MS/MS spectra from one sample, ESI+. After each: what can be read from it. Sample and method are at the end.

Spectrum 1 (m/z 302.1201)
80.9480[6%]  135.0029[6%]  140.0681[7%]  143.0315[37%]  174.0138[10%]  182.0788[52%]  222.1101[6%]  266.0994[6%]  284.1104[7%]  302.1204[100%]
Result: Main product ions: 182.0788 C7H13NNaO3+, 143.0315 C4H8NaO4+. C11H21NNaO7+; most likely C11H21NO7 as [M+Na]+. No structure assigned. Confidence 0.98. RT = 0.3 min.
Chance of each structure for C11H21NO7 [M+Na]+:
  CC(C)C(NC(C=O)C(O)C(O)C(O)CO)C(=O)O, p=13%
  N-(1-deoxy-fructopyranos-1-yl)-valine betaine, CC(C)C(NCC1(O)OCC(O)C(O)C1O)C(=O)O, p=5%
  other, p=82%

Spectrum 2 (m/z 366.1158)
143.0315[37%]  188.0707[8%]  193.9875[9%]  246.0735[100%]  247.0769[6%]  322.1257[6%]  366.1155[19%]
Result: Peaks explained: 322.1257 C14H21NNaO6+, 246.0735 C11H13NNaO4+, 188.0707 C11H10NO2+, 143.0315 C4H8NaO4+. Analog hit: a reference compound | O=CC(NC(Cc1ccccc1)C(=O)O)C(O)C(O)C(O)CO | [M+Na]+ | delta +15.9949 | +O. 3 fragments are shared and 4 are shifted. That gives C15H21NO8 ([M+Na]+). Treat the relationship as a lead only. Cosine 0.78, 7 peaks. RT = 0.4 min

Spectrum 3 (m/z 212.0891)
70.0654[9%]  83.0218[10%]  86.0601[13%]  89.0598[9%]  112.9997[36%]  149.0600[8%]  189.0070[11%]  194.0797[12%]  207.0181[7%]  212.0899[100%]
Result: C8H15NNaO4+; most likely C8H15NO4 as [M+Na]+. No structure assigned. Another ion of the same compound would help confirm this. Confidence 0.92. RT = 0.4 min

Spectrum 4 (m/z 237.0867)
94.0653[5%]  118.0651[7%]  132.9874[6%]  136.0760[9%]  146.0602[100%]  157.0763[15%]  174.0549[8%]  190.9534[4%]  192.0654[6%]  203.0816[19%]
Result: Assigned ions: 157.0763 C10H9N2+, 146.0602 C9H8NO+, 136.0760 C8H10NO+. C11H13N2O4+; most likely C11H12N2O4 as [M+H]+. No structure assigned. Confidence 0.95. RT = 0.5 min.
Chance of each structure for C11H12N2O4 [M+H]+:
  O=C(O)C1CC2(OO)c3ccccc3NC2N1, p=22%
  NC(CC12OOC1Nc1ccccc12)C(=O)O, p=11%
  Formylkynurenine, NC(CC(=O)c1ccccc1NC=O)C(=O)O, p=8%
  O=C(O)C1CC2c3ccccc3N(O)C2(O)N1, p=7%
  2-amino-3-[(3S)-3-hydroperoxyindol-3-yl]propanoic acid, NC(CC1(OO)C=Nc2ccccc21)C(=O)O, p=6%
  other, p=46%

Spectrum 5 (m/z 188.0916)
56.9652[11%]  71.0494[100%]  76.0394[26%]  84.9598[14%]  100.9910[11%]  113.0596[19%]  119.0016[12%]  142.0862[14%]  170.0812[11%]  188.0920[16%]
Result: Assigned ions: 142.0862 C7H12NO2+, 113.0596 C6H9O2+, 76.0394 C2H6NO2+, 71.0494 C4H7O+. Ion formula C8H14NO4+; adduct and structure open. Confidence 1.00. RT = 0.6 min.
Chance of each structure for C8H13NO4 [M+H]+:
  CCCC(=O)CC(=O)NCC(=O)O (in silico), p=8%
  2-[[2-(oxolan-2-yl)acetyl]amino]acetic acid, O=C(O)CNC(=O)CC1CCCO1, p=7%
  other, p=85%

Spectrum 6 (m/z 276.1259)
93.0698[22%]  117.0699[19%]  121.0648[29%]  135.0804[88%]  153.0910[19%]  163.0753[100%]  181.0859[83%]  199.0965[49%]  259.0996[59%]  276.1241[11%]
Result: Fragments: 163.0753 C10H11O2+, 135.0804 C9H11O+. Ion formula C12H22NO4S+; adduct and structure open. Confidence 0.99. RT = 2.5 min

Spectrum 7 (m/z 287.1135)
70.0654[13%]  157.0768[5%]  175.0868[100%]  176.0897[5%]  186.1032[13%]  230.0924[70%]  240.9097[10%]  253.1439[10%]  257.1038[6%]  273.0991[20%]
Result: Fragments: 230.0924 C12H12N3O2+, 175.0868 C10H11N2O+. C14H15N4O3+; most likely C14H14N4O3 as [M+H]+. No structure assigned. Confidence 0.93. RT = 3.2 min.
Chance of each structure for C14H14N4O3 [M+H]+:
  10-(methoxymethyl)-7,8-dimethylbenzo[g]pteridine-2,4-dione, COCn1c2nc(=O)[nH]c(=O)c-2nc2cc(C)c(C)cc21, p=32%
  10-(2-hydroxyethyl)-7,8-dimethylbenzo[g]pteridine-2,4-dione, Cc1cc2nc3c(=O)[nH]c(=O)nc-3n(CCO)c2cc1C, p=8%
  COCn1c(=O)nc(O)c2nc3cc(C)c(C)cc3nc21 (in silico), p=4%
  Cc1cc2c(cc1C)[n+]([O-])c1c(=O)n(C)c(=O)nc-1n2C, p=3%
  other, p=53%

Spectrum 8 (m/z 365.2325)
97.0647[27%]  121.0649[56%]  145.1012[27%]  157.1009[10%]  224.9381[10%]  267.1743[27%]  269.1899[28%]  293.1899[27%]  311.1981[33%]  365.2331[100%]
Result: Fragments: 293.1899 C21H25O+, 269.1899 C19H25O+, 267.1743 C19H23O+, 145.1012 C11H13+, 121.0649 C8H9O+, 97.0647 C6H9O+. C21H33O5+; most likely C21H32O5 as [M+H]+. No structure assigned. Confidence 0.90. RT = 3.2 min.
Chance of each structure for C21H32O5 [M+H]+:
  20alpha-Dihydrocortisol, CC12CCC(=O)C=C1CCC1C2C(O)CC2(C)C1CCC2(O)C(O)CO, p=46%
  CC12C(=CC(=O)CC1O)CCC1C2CCC2(C)C1CCC2(O)C(O)CO, p=8%
  other, p=46%

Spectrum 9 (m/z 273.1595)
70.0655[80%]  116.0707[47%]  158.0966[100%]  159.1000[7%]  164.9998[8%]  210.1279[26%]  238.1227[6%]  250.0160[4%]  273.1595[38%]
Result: Main product ions: 158.0966 C11H12N+, 70.0655 C4H8N+. Ion formula probably C16H21N2O2+. Confidence 0.64. RT = 3.7 min

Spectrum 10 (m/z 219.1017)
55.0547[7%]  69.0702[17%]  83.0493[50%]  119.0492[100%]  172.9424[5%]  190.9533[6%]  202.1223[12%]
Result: Peaks explained: 119.0492 C8H7O+, 83.0493 C5H7O+, 69.0702 C5H9+, 55.0547 C4H7+. Ion formula C13H15O3+; adduct and structure open. Confidence 0.99. RT = 3.8 min

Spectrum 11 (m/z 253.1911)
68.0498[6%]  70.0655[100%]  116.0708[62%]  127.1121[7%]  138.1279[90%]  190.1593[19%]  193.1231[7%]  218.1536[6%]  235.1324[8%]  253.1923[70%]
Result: Main product ions: 138.1279 C9H16N+, 70.0655 C4H8N+. Ion formula probably C14H25N2O2+. Class: Carboxylic acids and derivatives. Confidence 0.74. RT = 3.9 min

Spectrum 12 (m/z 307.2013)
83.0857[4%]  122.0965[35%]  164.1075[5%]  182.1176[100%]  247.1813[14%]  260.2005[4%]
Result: Assigned ions: 182.1176 C10H16NO2+, 122.0965 C8H12N+. Ion formula probably C17H27N2O3+. Confidence 0.51. RT = 4.1 min

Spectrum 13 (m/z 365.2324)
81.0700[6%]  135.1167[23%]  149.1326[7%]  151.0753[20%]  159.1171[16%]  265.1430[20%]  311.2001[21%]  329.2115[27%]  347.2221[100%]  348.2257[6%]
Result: Fragment formulas: 347.2221 C21H31O4+, 329.2115 C21H29O3+. Ion formula C21H33O5+; adduct and structure open. Confidence 1.00. RT = 4.4 min

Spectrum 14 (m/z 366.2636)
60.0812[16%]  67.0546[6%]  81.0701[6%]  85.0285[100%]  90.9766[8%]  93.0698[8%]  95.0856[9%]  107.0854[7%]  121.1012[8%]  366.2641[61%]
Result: Assigned ions: 95.0856 C7H11+, 85.0285 C4H5O2+, 60.0812 C3H10N+. [M+H]+ of CAR 14:3, C21H35NO4 (rule-based lipid annotation). RT = 5.0 min

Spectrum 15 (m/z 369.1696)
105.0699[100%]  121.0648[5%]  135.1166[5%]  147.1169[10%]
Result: Peaks explained: 147.1169 C11H15+, 135.1166 C10H15+, 121.0648 C8H9O+, 105.0699 C8H9+. Ion formula C22H25O5+; adduct and structure open. Confidence 0.97. RT = 7.5 min.
Chance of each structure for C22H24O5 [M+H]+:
  Cc1ccc(C2OCC3OC4COC(c5ccc(C)cc5)OC4C3O2)cc1 (in silico), p=7%
  Cc1ccc(COC2COC3C(OC(=O)c4ccc(C)cc4)COC23)cc1, p=6%
  Cc1ccc(C2OCC3OCC4OC(c5ccc(C)cc5)OC4C3O2)cc1 (in silico), p=3%
  other, p=84%

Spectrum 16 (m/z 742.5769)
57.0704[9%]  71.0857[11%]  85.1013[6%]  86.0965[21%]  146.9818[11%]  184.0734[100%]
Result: Fragments: 184.0734 C5H15NO4P+, 86.0965 C5H12N+, 71.0857 C5H11+. C42H81NO7P+; most likely C42H80NO7P as [M+H]+. No structure assigned. Confidence 0.97. RT = 8.4 min

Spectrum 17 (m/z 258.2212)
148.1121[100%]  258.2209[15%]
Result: C18H28N+; most likely C18H27N as [M+H]+. No structure assigned. Confidence 0.95. RT = 8.4 min

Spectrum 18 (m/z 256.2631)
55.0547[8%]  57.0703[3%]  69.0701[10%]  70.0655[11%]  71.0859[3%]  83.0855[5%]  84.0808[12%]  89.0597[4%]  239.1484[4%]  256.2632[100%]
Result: Peaks explained: 84.0808 C5H10N+, 70.0655 C4H8N+, 69.0701 C5H9+, 55.0547 C4H7+. Ion formula probably C16H34NO+. Confidence 0.79. RT = 8.5 min

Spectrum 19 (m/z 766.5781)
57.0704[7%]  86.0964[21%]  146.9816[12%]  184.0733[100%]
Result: Fragments: 184.0733 C5H15NO4P+, 86.0964 C5H12N+, 57.0704 C4H9+. Ion formula C44H81NO7P+; adduct and structure open. Confidence 1.00. RT = 8.8 min
